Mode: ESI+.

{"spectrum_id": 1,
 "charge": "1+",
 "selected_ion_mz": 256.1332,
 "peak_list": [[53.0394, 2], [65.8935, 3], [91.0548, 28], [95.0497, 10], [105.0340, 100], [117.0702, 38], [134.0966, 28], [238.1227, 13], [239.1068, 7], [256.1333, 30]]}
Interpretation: Putatively N-Benzoyl-L-phenylalaninol (C16H17NO2, [M+H]+): O=C(NC(CO)Cc1ccccc1)c1ccccc1. It comes off at 176 s.
Peak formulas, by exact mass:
- 91.0548 C7H7+ benzyl/tropylium
- 95.0497 C6H7O+
- 105.0340 C7H5O+ benzoyl
- 117.0702 C9H9+
- 134.0966 C9H12N+
- 238.1227 C16H16NO+
- 239.1068 C16H15O2+
- 256.1333 precursor

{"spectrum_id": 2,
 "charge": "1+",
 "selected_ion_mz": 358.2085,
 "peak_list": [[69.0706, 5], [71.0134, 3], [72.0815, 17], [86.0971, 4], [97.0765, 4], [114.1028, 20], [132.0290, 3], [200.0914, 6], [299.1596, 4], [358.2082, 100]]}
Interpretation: Neutral formula C15H27N5O5 ([M+H]+); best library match 3-[[(2S)-1-(4-carbamimidamidobutylamino)-4-methyl-1-oxopentan-2-yl]carbamoyl]oxirane-2-carboxylic acid, SMILES CC(C)CC(NC(=O)C1OC1C(=O)O)C(=O)NCCCCN=C(N)N. No standard was run, so an isomer is possible. It comes off at 101 s.
Peak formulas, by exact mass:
- 69.0706 C5H9+
- 72.0815 C4H10N+
- 86.0971 C5H12N+
- 97.0765 C5H9N2+
- 114.1028 C5H12N3+
- 132.0290 C4H6NO4+
- 200.0914 C9H14NO4+
- 299.1596 C12H21N5O4+•
- 358.2082 precursor

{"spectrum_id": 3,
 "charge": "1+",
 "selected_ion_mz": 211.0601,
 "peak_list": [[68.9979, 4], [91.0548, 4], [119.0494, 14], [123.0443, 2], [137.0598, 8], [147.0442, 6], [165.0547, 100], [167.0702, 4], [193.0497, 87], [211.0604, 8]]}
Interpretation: [M+H]+ of C10H10O5. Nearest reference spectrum Asperochrin F, c1cc(O)c(O)c2c1C(O)C(C)OC2=O; the fit is partial, so an isomer is as likely. Ambiguous: 4,6,8-trihydroxy-3-methyl-3,4-dihydroisochromen-1-one (CC1OC(=O)c2c(O)cc(O)cc2C1O) fits too. It comes off at 65 s.
Peak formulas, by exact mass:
- 91.0548 C7H7+
- 119.0494 C8H7O+
- 137.0598 C8H9O2+
- 147.0442 C9H7O2+
- 165.0547 C9H9O3+
- 193.0497 C10H9O4+
- 211.0604 precursor

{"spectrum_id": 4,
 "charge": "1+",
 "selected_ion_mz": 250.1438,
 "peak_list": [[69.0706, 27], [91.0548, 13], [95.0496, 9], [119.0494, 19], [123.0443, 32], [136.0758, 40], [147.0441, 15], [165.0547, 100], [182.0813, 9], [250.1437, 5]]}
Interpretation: C14H19NO3, [M+H]+: O=C(O)C(Cc1ccc(O)cc1)NC1CCCC1 or an isomer (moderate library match). It comes off at 154 s.
Peak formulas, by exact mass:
- 69.0706 C5H9+
- 91.0548 C7H7+
- 119.0494 C8H7O+
- 123.0443 C7H7O2+
- 136.0758 C8H10NO+
- 147.0441 C9H7O2+
- 165.0547 C9H9O3+
- 182.0813 C9H12NO3+
- 250.1437 precursor

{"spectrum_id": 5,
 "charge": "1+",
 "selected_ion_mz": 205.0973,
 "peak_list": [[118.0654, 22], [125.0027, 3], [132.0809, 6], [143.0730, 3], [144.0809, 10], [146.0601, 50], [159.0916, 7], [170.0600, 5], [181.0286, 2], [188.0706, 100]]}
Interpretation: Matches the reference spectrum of Tryptophan. Formula C11H12N2O2, ion [M+H]+, structure C(=O)(O)C(N)Cc1c[nH]c2ccccc12. The spectrum does not separate it from O=C(O)CNCc1c[nH]c2ccccc12. It comes off at 62 s.
Peak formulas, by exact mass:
- 118.0654 C8H8N+
- 132.0809 C9H10N+
- 144.0809 C10H10N+
- 146.0601 C9H8NO+
- 159.0916 C10H11N2+
- 170.0600 C11H8NO+
- 188.0706 C11H10NO2+

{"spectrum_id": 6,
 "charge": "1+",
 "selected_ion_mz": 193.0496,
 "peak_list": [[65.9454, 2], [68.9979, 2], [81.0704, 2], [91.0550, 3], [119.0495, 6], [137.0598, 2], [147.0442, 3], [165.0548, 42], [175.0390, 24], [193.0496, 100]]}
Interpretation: [M+H]+ of C10H8O4. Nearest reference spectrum 1H-2-benzopyran-1-one, 6,8-dihydroxy-3-methyl-, Cc1cc2cc(O)cc(O)c2c(=O)o1; the fit is partial, so an isomer is as likely. It comes off at 166 s.
Peak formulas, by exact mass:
- 119.0495 C8H7O+
- 137.0598 C8H9O2+
- 147.0442 C9H7O2+
- 165.0548 C9H9O3+
- 175.0390 C10H7O3+
- 193.0496 precursor

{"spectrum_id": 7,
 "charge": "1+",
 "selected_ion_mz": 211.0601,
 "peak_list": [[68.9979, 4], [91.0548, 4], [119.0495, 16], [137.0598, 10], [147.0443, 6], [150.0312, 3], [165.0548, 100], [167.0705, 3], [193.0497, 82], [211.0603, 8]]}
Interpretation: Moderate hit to Asperochrin F, CC1OC(=O)c2c(ccc(O)c2O)C1O; C10H10O5 as [M+H]+. The formula is firmer than the structure. The spectrum does not separate it from 4,6,8-trihydroxy-3-methyl-3,4-dihydroisochromen-1-one (CC1OC(=O)c2c(O)cc(O)cc2C1O). It comes off at 68 s.
Peak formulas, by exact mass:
- 91.0548 C7H7+
- 119.0495 C8H7O+
- 137.0598 C8H9O2+
- 147.0443 C9H7O2+
- 165.0548 C9H9O3+
- 193.0497 C10H9O4+
- 211.0603 precursor

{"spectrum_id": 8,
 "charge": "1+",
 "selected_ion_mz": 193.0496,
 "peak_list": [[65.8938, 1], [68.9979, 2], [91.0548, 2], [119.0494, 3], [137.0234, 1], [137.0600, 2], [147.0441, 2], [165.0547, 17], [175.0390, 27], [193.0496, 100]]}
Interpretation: Level 3: C10H8O4 | [M+H]+ | 1H-2-benzopyran-1-one, 6,8-dihydroxy-3-methyl- or isomer | Cc1cc2cc(O)cc(O)c2c(=O)o1. It comes off at 164 s.
Peak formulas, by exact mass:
- 119.0494 C8H7O+
- 137.0234 C7H5O3+
- 137.0600 C8H9O2+
- 147.0441 C9H7O2+
- 165.0547 C9H9O3+
- 175.0390 C10H7O3+
- 193.0496 precursor

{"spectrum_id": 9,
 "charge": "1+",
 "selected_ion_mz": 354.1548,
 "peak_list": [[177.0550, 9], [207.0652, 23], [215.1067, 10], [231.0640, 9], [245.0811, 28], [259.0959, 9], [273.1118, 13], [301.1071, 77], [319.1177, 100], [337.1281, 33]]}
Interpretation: [M+NH4]+ of C17H20O7. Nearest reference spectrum 3-hydroxy-6-(4-hydroxy-6-methoxy-7-methyl-3-oxo-1H-2-benzofuran-5-yl)-4-methylhex-4-enoic acid, COc1c(C)c2c(c(O)c1CC=C(C)C(O)CC(=O)O)C(=O)OC2; the fit is partial, so an isomer is as likely. It comes off at 165 s.
Peak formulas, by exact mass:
- 207.0652 C11H11O4+
- 273.1118 C16H17O4+
- 301.1071 C17H17O5+
- 319.1177 C17H19O6+

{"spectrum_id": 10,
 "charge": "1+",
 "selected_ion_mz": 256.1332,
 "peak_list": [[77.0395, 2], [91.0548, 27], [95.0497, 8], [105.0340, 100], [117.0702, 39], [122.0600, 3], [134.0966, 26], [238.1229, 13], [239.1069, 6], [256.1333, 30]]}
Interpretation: N-Benzoyl-L-phenylalaninol, C16H17NO2, [M+H]+, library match (level 2). SMILES O=C(NC(CO)Cc1ccccc1)c1ccccc1. It comes off at 175 s.
Peak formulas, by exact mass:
- 77.0395 C6H5+ phenyl
- 91.0548 C7H7+ benzyl/tropylium
- 95.0497 C6H7O+
- 105.0340 C7H5O+ benzoyl
- 117.0702 C9H9+
- 122.0600 C7H8NO+
- 134.0966 C9H12N+
- 238.1229 C16H16NO+
- 239.1069 C16H15O2+
- 256.1333 precursor

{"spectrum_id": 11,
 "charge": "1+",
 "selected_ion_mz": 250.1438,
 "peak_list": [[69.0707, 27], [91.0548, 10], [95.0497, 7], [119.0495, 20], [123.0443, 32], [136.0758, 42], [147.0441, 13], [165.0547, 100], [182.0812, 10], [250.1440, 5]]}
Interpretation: [M+H]+ of C14H19NO3; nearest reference C(=O)(O)C(Cc1ccc(O)cc1)NC1CCCC1, or a close isomer. It comes off at 152 s.
Peak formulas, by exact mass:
- 69.0707 C5H9+
- 91.0548 C7H7+
- 119.0495 C8H7O+
- 123.0443 C7H7O2+
- 136.0758 C8H10NO+
- 147.0441 C9H7O2+
- 165.0547 C9H9O3+
- 182.0812 C9H12NO3+
- 250.1440 precursor

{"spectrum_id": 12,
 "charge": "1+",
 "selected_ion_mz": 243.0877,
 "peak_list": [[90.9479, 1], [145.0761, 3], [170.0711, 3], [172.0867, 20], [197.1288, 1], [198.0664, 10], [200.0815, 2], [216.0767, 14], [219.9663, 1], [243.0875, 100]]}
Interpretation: Neutral formula C12H10N4O2 ([M+H]+); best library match lumichrome, SMILES Cc1cc2nc3nc(O)nc(O)c3nc2cc1C. It comes off at 145 s.
Peak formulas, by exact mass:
- 145.0761 C9H9N2+
- 170.0711 C10H8N3+
- 172.0867 C10H10N3+
- 198.0664 C11H8N3O+
- 200.0815 C11H10N3O+
- 216.0767 C11H10N3O2+
- 243.0875 precursor

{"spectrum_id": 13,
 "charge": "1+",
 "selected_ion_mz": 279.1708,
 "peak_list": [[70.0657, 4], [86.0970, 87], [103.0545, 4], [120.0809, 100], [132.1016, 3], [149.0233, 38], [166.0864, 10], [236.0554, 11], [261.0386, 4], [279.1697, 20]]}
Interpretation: Level 3: C15H22N2O3 | [M+H]+ | H-Leu-Phe-OH or isomer | CC(C)CC(N)C(=O)NC(Cc1ccccc1)C(=O)O. It comes off at 130 s.
Peak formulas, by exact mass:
- 70.0657 C4H8N+
- 86.0970 C5H12N+
- 120.0809 C8H10N+
- 132.1016 C6H14NO2+
- 149.0233 C8H5O3+
- 166.0864 C9H12NO2+
- 279.1697 precursor

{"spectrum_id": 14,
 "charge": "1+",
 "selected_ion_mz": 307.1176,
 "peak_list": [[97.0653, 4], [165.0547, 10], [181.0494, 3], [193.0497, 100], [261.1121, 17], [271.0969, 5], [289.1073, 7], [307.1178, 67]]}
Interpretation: [M+H]+, C16H18O6, CC(=CCc1c(O)c(C)c2c(c1O)C(=O)OC2)CCC(=O)O, 6-O-Desmethyl-mycophenolic acid [level 2]. It comes off at 177 s.
Peak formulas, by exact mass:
- 97.0653 C6H9O+
- 165.0547 C9H9O3+
- 181.0494 C9H9O4+
- 193.0497 C10H9O4+
- 261.1121 C15H17O4+
- 271.0969 C16H15O4+
- 289.1073 C16H17O5+
- 307.1178 precursor

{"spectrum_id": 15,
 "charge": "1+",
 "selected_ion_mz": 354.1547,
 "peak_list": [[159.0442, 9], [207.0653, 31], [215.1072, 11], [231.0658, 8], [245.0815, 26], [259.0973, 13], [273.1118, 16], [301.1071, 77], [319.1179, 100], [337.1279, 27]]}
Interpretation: Tentative: 3-hydroxy-6-(4-hydroxy-6-methoxy-7-methyl-3-oxo-1H-2-benzofuran-5-yl)-4-methylhex-4-enoic acid (C17H20O7, [M+NH4]+), COc1c(C)c2c(c(O)c1CC=C(C)C(O)CC(=O)O)C(=O)OC2, or a close isomer. It comes off at 169 s.
Peak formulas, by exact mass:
- 207.0653 C11H11O4+
- 259.0973 C15H15O4+
- 273.1118 C16H17O4+
- 301.1071 C17H17O5+
- 319.1179 C17H19O6+

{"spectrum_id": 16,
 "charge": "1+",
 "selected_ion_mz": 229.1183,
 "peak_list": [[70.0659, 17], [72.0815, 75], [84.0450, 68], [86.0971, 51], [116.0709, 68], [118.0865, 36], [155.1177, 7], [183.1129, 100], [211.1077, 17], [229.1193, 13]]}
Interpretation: [M+H]+, C10H16N2O4, CC(C)C(NC(=O)C1CCC(=O)N1)C(=O)O, Pyroglutamylvaline [level 2]. It comes off at 63 s.
Peak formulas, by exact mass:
- 70.0659 C4H8N+ pyrrolinium (proline/pyrrolidine immonium)
- 72.0815 C4H10N+ valine immonium
- 84.0450 C4H6NO+
- 86.0971 C5H12N+
- 116.0709 C5H10NO2+
- 118.0865 C5H12NO2+
- 155.1177 C8H15N2O+
- 183.1129 C9H15N2O2+
- 211.1077 C10H15N2O3+
- 229.1193 precursor

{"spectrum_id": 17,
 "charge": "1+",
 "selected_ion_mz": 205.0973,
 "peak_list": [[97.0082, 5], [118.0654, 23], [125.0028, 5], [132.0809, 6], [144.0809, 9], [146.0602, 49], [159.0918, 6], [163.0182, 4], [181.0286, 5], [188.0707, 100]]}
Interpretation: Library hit: Tryptophan; C11H12N2O2; [M+H]+; NC(Cc1c[nH]c2ccccc12)C(=O)O. The spectrum does not separate it from O=C(O)CNCc1c[nH]c2ccccc12. It comes off at 64 s.
Peak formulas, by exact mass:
- 118.0654 C8H8N+
- 132.0809 C9H10N+
- 144.0809 C10H10N+
- 146.0602 C9H8NO+
- 159.0918 C10H11N2+
- 188.0707 C11H10NO2+

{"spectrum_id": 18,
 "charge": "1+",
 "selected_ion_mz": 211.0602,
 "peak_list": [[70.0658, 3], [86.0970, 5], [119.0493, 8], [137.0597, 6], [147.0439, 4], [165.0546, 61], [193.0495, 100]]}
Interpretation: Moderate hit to Asperochrin F, CC1OC(=O)c2c(ccc(O)c2O)C1O; C10H10O5 as [M+H]+. The formula is firmer than the structure. It comes off at 116 s.
Peak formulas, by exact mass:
- 119.0493 C8H7O+
- 137.0597 C8H9O2+
- 147.0439 C9H7O2+
- 165.0546 C9H9O3+
- 193.0495 C10H9O4+

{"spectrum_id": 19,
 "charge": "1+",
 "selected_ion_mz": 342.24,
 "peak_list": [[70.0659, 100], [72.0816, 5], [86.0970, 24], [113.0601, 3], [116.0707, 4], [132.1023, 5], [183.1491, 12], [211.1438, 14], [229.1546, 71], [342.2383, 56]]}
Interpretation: Neutral formula C17H31N3O4 ([M+H]+); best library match diprotin A, SMILES C(C)(CC)C(N)C(=O)N1CCCC1C(=O)NC(C(=O)O)C(C)CC. Isomers are not excluded. It comes off at 132 s.
Peak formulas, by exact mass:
- 70.0659 C4H8N+
- 86.0970 C5H12N+
- 132.1023 C6H14NO2+
- 183.1491 C10H19N2O+
- 211.1438 C11H19N2O2+
- 229.1546 C11H21N2O3+
- 342.2383 precursor

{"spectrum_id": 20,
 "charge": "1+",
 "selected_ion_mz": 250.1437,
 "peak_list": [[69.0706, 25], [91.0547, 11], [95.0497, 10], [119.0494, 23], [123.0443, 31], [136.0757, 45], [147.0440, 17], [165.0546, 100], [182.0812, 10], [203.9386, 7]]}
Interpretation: [M+H]+ of C14H19NO3; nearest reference O=C(O)C(Cc1ccc(O)cc1)NC1CCCC1, or a close isomer. It comes off at 156 s.
Peak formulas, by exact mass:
- 69.0706 C5H9+
- 91.0547 C7H7+
- 119.0494 C8H7O+
- 123.0443 C7H7O2+
- 136.0757 C8H10NO+
- 147.0440 C9H7O2+
- 165.0546 C9H9O3+
- 182.0812 C9H12NO3+

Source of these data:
Organism: Penicillium brevicompactum
Acquired on: Q Exactive Plus
Preparation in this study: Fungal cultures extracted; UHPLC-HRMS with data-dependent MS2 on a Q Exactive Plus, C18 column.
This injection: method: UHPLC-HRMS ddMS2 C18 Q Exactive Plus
Dataset: environmental fungi dataset 01
Tags: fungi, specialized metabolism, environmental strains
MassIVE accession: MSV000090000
